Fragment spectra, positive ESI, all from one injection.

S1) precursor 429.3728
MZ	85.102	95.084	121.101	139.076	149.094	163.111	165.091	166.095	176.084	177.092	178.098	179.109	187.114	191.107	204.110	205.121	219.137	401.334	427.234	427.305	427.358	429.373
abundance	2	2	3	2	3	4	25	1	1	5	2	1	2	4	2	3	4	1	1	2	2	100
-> Ion formula C29H49O2+; adduct and structure open. Class: Prenol lipids. Estimated probability 0.98. RT = 12.7 min.
Assigned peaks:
- 85.102 = C6H13+
- 121.101 = C9H13+
- 139.076 = C8H11O2+
- 163.111 = C11H15O+
- 165.091 = C10H13O2+
- 191.107 = C12H15O2+
- 205.121 = C13H17O2+
- 219.137 = C14H19O2+
- 429.373 = precursor
Ranked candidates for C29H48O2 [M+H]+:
- Cc1c(C)c2c(c(C)c1O)CCC(C)(C=CCC(C)CCCC(C)CCCC(C)C)O2 0.26
- not listed 0.74

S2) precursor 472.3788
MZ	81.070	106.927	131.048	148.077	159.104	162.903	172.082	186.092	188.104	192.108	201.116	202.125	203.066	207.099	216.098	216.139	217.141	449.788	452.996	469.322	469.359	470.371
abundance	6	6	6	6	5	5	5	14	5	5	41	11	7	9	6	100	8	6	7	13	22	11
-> Unknown. RT = 12.8 min

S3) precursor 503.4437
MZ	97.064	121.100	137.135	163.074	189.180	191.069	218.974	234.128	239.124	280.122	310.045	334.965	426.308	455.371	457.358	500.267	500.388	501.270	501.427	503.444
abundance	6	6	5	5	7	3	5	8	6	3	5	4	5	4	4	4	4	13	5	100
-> Unknown. RT = 12.8 min

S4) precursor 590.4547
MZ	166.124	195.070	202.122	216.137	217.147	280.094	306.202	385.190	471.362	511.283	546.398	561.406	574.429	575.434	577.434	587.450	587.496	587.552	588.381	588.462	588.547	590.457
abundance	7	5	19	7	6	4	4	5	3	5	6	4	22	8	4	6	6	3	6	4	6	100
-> No confident match or formula. RT = 13.2 min

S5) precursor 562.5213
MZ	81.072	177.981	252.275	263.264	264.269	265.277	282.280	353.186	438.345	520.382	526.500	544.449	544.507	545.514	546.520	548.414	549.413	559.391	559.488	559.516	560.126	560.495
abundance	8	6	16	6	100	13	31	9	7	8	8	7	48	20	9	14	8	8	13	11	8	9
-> Level 3: Cer 18:1;O2/18:2 | C36H67NO3 | [M+H]+. RT = 13.3 min.
Assigned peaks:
- 264.269 = C18H34N+
- 282.280 = C18H36NO+
- 526.500 = C36H64NO+
- 544.507 = C36H66NO2+
- 545.514 = C36H67NO2+•

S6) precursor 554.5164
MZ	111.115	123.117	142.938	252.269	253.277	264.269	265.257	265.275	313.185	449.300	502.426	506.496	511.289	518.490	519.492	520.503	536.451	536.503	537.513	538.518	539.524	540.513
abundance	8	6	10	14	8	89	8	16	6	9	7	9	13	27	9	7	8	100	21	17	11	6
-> Ion C34H68NO4+, likely [M+H]+ of C34H67NO4; structure open. Class: Organooxygen compounds. Estimated probability 0.94. RT = 13.3 min.
Assigned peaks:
- 123.117 = C9H15+
- 252.269 = C17H34N+
- 264.269 = C18H34N+
- 506.496 = C33H64NO2+
- 518.490 = C34H64NO2+
- 536.503 = C34H66NO3+

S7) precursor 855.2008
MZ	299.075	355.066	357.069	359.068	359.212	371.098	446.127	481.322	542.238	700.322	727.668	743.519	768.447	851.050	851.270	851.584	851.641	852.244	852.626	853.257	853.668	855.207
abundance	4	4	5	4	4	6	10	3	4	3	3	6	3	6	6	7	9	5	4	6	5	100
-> Unknown. RT = 13.4 min

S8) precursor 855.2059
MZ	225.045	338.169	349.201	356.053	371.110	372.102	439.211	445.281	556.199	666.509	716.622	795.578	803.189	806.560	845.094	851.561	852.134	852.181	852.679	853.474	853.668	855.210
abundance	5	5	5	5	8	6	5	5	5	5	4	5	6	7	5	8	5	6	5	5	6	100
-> No annotation. RT = 13.5 min

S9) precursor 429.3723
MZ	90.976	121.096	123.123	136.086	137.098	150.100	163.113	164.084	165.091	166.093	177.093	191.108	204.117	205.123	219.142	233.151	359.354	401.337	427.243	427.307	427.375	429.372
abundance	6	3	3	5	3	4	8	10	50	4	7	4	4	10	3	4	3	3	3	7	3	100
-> Ion formula C29H49O2+; adduct and structure open. Estimated probability 0.99. RT = 13.5 min.
Assigned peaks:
- 163.113 = C11H15O+
- 165.091 = C10H13O2+
- 205.123 = C13H17O2+
- 429.372 = precursor

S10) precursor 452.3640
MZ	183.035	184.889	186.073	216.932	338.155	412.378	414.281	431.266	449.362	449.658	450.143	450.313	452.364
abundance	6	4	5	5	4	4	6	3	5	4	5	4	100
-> Not annotated. RT = 13.5 min

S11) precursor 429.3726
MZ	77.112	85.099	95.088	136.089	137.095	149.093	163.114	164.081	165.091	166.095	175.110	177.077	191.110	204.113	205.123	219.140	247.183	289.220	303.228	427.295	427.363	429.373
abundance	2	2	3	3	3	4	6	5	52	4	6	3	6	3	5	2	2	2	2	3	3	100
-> Ion formula C29H49O2+; adduct and structure open. Estimated probability 0.99. RT = 13.5 min.
Assigned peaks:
- 137.095 = C9H13O+
- 165.091 = C10H13O2+
- 205.123 = C13H17O2+
- 429.373 = precursor

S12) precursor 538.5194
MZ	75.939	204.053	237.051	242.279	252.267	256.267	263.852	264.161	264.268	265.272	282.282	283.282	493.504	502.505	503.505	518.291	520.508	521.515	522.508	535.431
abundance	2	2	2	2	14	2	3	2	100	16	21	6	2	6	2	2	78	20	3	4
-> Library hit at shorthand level: Cer 18:1;O2/16:0 | C34H67NO3 | [M+H]+. Double-bond positions are not determined. Class: ceramide. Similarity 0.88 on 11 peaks. RT = 13.8 min.
Assigned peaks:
- 252.267 = C17H34N+
- 264.268 = C18H34N+
- 520.508 = C34H66NO2+

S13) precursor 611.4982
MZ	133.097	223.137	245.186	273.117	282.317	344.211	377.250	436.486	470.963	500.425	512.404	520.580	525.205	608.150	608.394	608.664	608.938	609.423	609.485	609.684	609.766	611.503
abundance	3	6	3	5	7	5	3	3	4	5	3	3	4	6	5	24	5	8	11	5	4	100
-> Not annotated. RT = 13.8 min

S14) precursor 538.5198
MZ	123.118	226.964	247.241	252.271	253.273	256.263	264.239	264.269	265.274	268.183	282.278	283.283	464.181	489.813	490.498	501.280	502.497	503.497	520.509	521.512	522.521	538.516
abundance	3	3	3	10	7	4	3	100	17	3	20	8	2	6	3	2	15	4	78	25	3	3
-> Head-group and chain ions give ceramide: Cer 18:1;O2/16:0, C34H67NO3, [M+H]+. Double-bond positions are not determined. RT = 13.8 min.
Assigned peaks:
- 256.263 = C16H34NO+
- 264.269 = C18H34N+
- 282.278 = C18H36NO+
- 502.497 = C34H64NO+
- 520.509 = C34H66NO2+
- 538.516 = precursor

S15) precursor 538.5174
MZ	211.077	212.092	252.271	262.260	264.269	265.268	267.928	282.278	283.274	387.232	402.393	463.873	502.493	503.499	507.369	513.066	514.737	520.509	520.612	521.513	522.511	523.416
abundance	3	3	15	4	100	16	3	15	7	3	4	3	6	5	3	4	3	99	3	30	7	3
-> Head-group and chain ions give ceramide: Cer 18:1;O2/16:0, C34H67NO3, [M+H]+. Double-bond positions are not determined. RT = 13.8 min.
Assigned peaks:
- 264.269 = C18H34N+
- 282.278 = C18H36NO+
- 402.393 = C24H52NO3+
- 520.509 = C34H66NO2+

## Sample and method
Species: Mus musculus
Mass spectrometer: maXis
Time: 2-3 months
Extract: ethanol-water (9:1)
Method: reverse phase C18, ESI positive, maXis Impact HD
Material: feces
Treatment: normal chow diet
Antibiotics: none
Strain: FVB
Title: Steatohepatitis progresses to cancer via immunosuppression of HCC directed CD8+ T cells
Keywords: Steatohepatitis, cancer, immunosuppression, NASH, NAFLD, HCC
